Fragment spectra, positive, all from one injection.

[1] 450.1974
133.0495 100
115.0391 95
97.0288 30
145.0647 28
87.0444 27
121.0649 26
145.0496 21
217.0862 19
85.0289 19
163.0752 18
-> osmanthuside H, OCC1(O)COC(OCC2OC(OCCc3ccc(O)cc3)C(O)C(O)C2O)C1O or a close isomer (C19H28O11, [M+NH4]+). Likely class: Phenols. (p = 0.92). tR 202 s.
Peak assignments: 85.0289 = C4H5O2+; 87.0444 = C4H7O2+; 97.0288 = C5H5O2+; 115.0391 = C5H7O3+; 121.0649 = C8H9O+; 133.0495 = C5H9O4+; 145.0496 = C6H9O4+; 145.0647 = C10H9O+; 163.0752 = C10H11O2+; 217.0862 = C13H13O3+

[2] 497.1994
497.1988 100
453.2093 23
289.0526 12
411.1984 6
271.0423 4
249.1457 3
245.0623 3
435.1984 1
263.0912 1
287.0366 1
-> Ion C22H34NaO11+, likely [M+Na]+ of C22H34O11; structure open. (p = 0.95). tR 251 s.
Peak assignments: 249.1457 = C13H22NaO3+; 263.0912 = C14H15O5+; 271.0423 = C9H12NaO8+; 289.0526 = C9H14NaO9+; 411.1984 = C19H32NaO8+ loss of C3H2O3; 435.1984 = C21H32NaO8+ loss of CH2O3; 453.2093 = C21H34NaO9+ loss of CO2; 497.1988 = C22H34NaO11+ precursor

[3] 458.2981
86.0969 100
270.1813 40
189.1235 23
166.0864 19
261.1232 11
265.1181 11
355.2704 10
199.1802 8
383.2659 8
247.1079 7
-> Ion C21H40N5O6+, likely [M+H]+ of C21H39N5O6; structure open. (p = 0.97). tR 246 s.
Peak assignments: 86.0969 = C5H12N+; 166.0864 = C9H12NO2+; 189.1235 = C8H17N2O3+; 199.1802 = C11H23N2O+; 247.1079 = C13H15N2O3+; 270.1813 = C13H24N3O3+ loss of C8H16N2O3; 355.2704 = C18H35N4O3+ loss of C3H5NO3; 383.2659 = C19H35N4O4+ loss of C2H5NO2

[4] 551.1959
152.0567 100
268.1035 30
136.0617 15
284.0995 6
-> No confident match or formula. tR 138 s.

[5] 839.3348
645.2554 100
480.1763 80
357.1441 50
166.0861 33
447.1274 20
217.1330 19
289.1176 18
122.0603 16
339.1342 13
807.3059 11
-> Ion C41H51N4O15+, likely [M+H]+ of C41H50N4O15; structure open. Likely class: Tetrapyrroles and derivatives. (p = 0.93). tR 250 s.
Candidates for C41H50N4O15 [M+H]+, with the chance of each: Ep-PxB-2, COC(=O)C1C(=O)c2c([nH]c(Cc3[nH]c(C=O)c(C)c3CCOC3OC(CO)C(O)C(O)C3O)c2C)C1c1[nH]c(C=C2NC(=O)C(C(O)CO)=C2C)c(C)c1CCC(=O)O 0.11; not listed 0.89
Peak assignments: 122.0603 = C7H8NO+; 166.0861 = C9H12NO2+; 217.1330 = C13H17N2O+; 289.1176 = C15H17N2O4+; 339.1342 = C19H19N2O4+; 357.1441 = C19H21N2O5+; 480.1763 = C25H26N3O7+

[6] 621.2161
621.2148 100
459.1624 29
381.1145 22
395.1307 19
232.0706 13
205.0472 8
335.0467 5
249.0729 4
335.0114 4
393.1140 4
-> Ion C28H38NaO14+, likely [M+Na]+ of C28H38O14; structure open. Likely class: Lignan glycosides. (p = 0.97). tR 248 s.
Candidates for C28H38O14 [M+Na]+, with the chance of each: COc1cc(C=CCO)cc(OC)c1OC(CO)C(O)c1cc(OC)c(OC2OC(CO)C(O)C(O)C2O)c(OC)c1 0.44; COc1cc(C(O)C(COC2OC(CO)C(O)C(O)C2O)Oc2c(OC)cc(CC=CO)cc2OC)cc(OC)c1O 0.04; COc1cc(OC(CO)C(O)c2cc(OC)c(OC3OC(CO)C(O)C(O)C3O)c(OC)c2)c(OC)cc1C=CCO 0.04; not listed 0.48
Peak assignments: 205.0472 = C9H10NaO4+; 232.0706 = C11H13NaO4+•; 249.0729 = C11H14NaO5+; 395.1307 = C17H24NaO9+; 459.1624 = C22H28NaO9+ loss of C6H10O5; 621.2148 = C28H38NaO14+ precursor

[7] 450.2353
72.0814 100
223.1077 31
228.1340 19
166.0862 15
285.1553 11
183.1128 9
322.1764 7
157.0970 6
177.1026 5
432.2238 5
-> Ion C21H32N5O6+, likely [M+H]+ of C21H31N5O6; structure open. Likely class: Polypeptides. (p = 1.00). tR 244 s.
Candidates for C21H31N5O6 [M+H]+, with the chance of each: CC(N)C(=O)NCC(=O)NC(C(=O)NCC(=O)NC(Cc1ccccc1)C(=O)O)C(C)C (in silico) 0.13; not listed 0.87
Peak assignments: 72.0814 = C4H10N+; 157.0970 = C7H13N2O2+; 166.0862 = C9H12NO2+; 177.1026 = C10H13N2O+; 183.1128 = C9H15N2O2+; 223.1077 = C11H15N2O3+; 228.1340 = C10H18N3O3+; 285.1553 = C12H21N4O4+ loss of C9H11NO2; 322.1764 = C16H24N3O4+ loss of C5H8N2O2; 432.2238 = C21H30N5O5+ loss of H2O

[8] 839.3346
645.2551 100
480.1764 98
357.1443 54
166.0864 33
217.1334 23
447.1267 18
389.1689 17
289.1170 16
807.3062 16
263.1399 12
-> Ion C41H51N4O15+, likely [M+H]+ of C41H50N4O15; structure open. Likely class: Tetrapyrroles and derivatives. (p = 0.93). tR 249 s.
Candidates for C41H50N4O15 [M+H]+, with the chance of each: Ep-PxB-2, COC(=O)C1C(=O)c2c([nH]c(Cc3[nH]c(C=O)c(C)c3CCOC3OC(CO)C(O)C(O)C3O)c2C)C1c1[nH]c(C=C2NC(=O)C(C(O)CO)=C2C)c(C)c1CCC(=O)O 0.11; not listed 0.89
Peak assignments: 166.0864 = C9H12NO2+; 217.1334 = C13H17N2O+; 263.1399 = C14H19N2O3+; 289.1170 = C12H19NO7+•; 357.1443 = C19H21N2O5+; 389.1689 = C17H27NO9+•; 447.1267 = C17H23N2O12+; 480.1764 = C25H26N3O7+

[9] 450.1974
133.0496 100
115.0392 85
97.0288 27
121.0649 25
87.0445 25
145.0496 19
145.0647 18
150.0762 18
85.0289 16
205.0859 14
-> osmanthuside H, OCC1(O)COC(OCC2OC(OCCc3ccc(O)cc3)C(O)C(O)C2O)C1O or a close isomer (C19H28O11, [M+NH4]+). Likely class: Phenols. (p = 0.92). tR 203 s.
Peak assignments: 85.0289 = C4H5O2+; 87.0445 = C4H7O2+; 97.0288 = C5H5O2+; 115.0392 = C5H7O3+; 121.0649 = C8H9O+; 133.0496 = C5H9O4+; 145.0496 = C6H9O4+; 145.0647 = C10H9O+; 150.0762 = C5H12NO4+; 205.0859 = C12H13O3+

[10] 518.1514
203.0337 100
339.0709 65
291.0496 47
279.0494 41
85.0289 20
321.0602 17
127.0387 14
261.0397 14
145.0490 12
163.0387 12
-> Ion C21H28NO14+, likely [M+NH4]+ of C21H24O14; structure open. (p = 0.99). tR 201 s.
Peak assignments: 85.0289 = C4H5O2+; 127.0387 = C6H7O3+; 145.0490 = C6H9O4+; 163.0387 = C9H7O3+; 203.0337 = C11H7O4+; 261.0397 = C13H9O6+; 279.0494 = C13H11O7+; 291.0496 = C14H11O7+; 321.0602 = C15H13O8+ loss of C6H15NO6; 339.0709 = C15H15O9+ loss of C6H13NO5

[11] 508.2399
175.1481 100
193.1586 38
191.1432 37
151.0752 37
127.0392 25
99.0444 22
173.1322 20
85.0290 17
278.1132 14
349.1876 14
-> Ion C22H38NO12+, likely [M+NH4]+ of C22H34O12; structure open. (p = 0.97). tR 246 s.
Peak assignments: 85.0290 = C4H5O2+; 99.0444 = C5H7O2+; 127.0392 = C6H7O3+; 151.0752 = C9H11O2+; 173.1322 = C13H17+; 175.1481 = C13H19+; 191.1432 = C13H19O+; 193.1586 = C13H21O+; 349.1876 = C16H29O8+ loss of C6H9NO4

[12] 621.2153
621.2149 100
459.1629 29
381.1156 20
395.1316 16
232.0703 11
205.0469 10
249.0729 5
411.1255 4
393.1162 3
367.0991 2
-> Ion C28H38NaO14+, likely [M+Na]+ of C28H38O14; structure open. Likely class: Lignan glycosides. (p = 0.99). tR 250 s.
Candidates for C28H38O14 [M+Na]+, with the chance of each: COc1cc(C=CCO)cc(OC)c1OC(CO)C(O)c1cc(OC)c(OC2OC(CO)C(O)C(O)C2O)c(OC)c1 0.44; COc1cc(C(O)C(COC2OC(CO)C(O)C(O)C2O)Oc2c(OC)cc(CC=CO)cc2OC)cc(OC)c1O 0.04; COc1cc(OC(CO)C(O)c2cc(OC)c(OC3OC(CO)C(O)C(O)C3O)c(OC)c2)c(OC)cc1C=CCO 0.04; not listed 0.48
Peak assignments: 205.0469 = C9H10NaO4+; 232.0703 = C11H13NaO4+•; 249.0729 = C11H14NaO5+; 367.0991 = C15H20NaO9+; 381.1156 = C16H22NaO9+; 393.1162 = C17H22NaO9+; 395.1316 = C17H24NaO9+; 411.1255 = C17H24NaO10+; 459.1629 = C22H28NaO9+ loss of C6H10O5; 621.2149 = C28H38NaO14+ precursor

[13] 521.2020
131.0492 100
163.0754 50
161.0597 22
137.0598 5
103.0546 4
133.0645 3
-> Ion formula C26H33O11+; adduct and structure open. (p = 1.00). tR 229 s.
Peak assignments: 131.0492 = C9H7O+; 137.0598 = C8H9O2+; 161.0597 = C10H9O2+; 163.0754 = C10H11O2+

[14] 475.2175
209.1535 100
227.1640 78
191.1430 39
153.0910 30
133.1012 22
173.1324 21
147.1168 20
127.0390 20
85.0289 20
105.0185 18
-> Ion C22H35O11+, likely [M+H]+ of C22H34O11; structure open. (p = 0.81). tR 252 s.
Peak assignments: 85.0289 = C4H5O2+; 105.0185 = C3H5O4+; 127.0390 = C6H7O3+; 133.1012 = C10H13+; 147.1168 = C11H15+; 153.0910 = C9H13O2+; 173.1324 = C13H17+; 191.1430 = C13H19O+; 209.1535 = C13H21O2+; 227.1640 = C13H23O3+

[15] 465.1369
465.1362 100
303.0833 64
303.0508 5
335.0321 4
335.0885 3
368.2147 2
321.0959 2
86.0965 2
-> Ion C20H26NaO11+, likely [M+Na]+ of C20H26O11; structure open. (p = 0.98). tR 233 s.
Peak assignments: 303.0833 = C14H16NaO6+ loss of C6H10O5; 465.1362 = C20H26NaO11+ precursor

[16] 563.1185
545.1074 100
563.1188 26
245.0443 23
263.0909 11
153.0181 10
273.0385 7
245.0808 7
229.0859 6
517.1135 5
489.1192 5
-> Ion formula C29H23O12+; adduct and structure open. (p = 0.96). tR 248 s.
Peak assignments: 153.0181 = C7H5O4+; 229.0859 = C14H13O3+; 245.0443 = C13H9O5+; 245.0808 = C14H13O4+; 263.0909 = C14H15O5+; 489.1192 = C27H21O9+ loss of C2H2O3; 517.1135 = C28H21O10+ loss of CH2O2; 545.1074 = C29H21O11+ loss of H2O; 563.1188 = C29H23O12+ precursor

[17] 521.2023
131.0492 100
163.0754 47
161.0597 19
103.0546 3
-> Ion formula C26H33O11+; adduct and structure open. (p = 1.00). tR 232 s.
Peak assignments: 131.0492 = C9H7O+; 161.0597 = C10H9O2+; 163.0754 = C10H11O2+

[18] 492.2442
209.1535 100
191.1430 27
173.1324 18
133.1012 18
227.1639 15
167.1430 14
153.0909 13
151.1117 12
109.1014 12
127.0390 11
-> Ion C22H38NO11+, likely [M+NH4]+ of C22H34O11; structure open. (p = 0.97). tR 252 s.
Peak assignments: 109.1014 = C8H13+; 127.0390 = C6H7O3+; 133.1012 = C10H13+; 151.1117 = C10H15O+; 153.0909 = C9H13O2+; 167.1430 = C11H19O+; 173.1324 = C13H17+; 191.1430 = C13H19O+; 209.1535 = C13H21O2+; 227.1639 = C13H23O3+

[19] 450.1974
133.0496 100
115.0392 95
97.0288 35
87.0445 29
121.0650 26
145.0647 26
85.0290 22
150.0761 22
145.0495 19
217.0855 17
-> Ion formula C19H32NO11+; adduct and structure open. Likely class: Phenols. (p = 1.00). tR 201 s.
Peak assignments: 85.0290 = C4H5O2+; 87.0445 = C4H7O2+; 97.0288 = C5H5O2+; 115.0392 = C5H7O3+; 121.0650 = C8H9O+; 133.0496 = C5H9O4+; 145.0495 = C6H9O4+; 145.0647 = C10H9O+; 150.0761 = C5H12NO4+; 217.0855 = C13H13O3+

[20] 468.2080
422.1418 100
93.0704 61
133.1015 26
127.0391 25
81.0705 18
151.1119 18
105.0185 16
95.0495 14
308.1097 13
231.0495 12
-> Ion C19H34NO12+, likely [M+NH4]+ of C19H30O12; structure open. (p = 0.92). tR 241 s.
Peak assignments: 81.0705 = C6H9+; 93.0704 = C7H9+; 95.0495 = C6H7O+; 105.0185 = C3H5O4+; 127.0391 = C6H7O3+; 133.1015 = C10H13+; 151.1119 = C10H15O+; 231.0495 = C9H11O7+; 422.1418 = C17H26O12+•

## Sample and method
Sample origin: Levisticum officinale
Acquired on: Orbitrap Fusion
Study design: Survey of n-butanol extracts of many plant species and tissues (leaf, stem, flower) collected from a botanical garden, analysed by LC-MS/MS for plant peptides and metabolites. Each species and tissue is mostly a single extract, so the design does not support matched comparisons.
Setting: botanical garden, adult live plants
Material: leaf
Title: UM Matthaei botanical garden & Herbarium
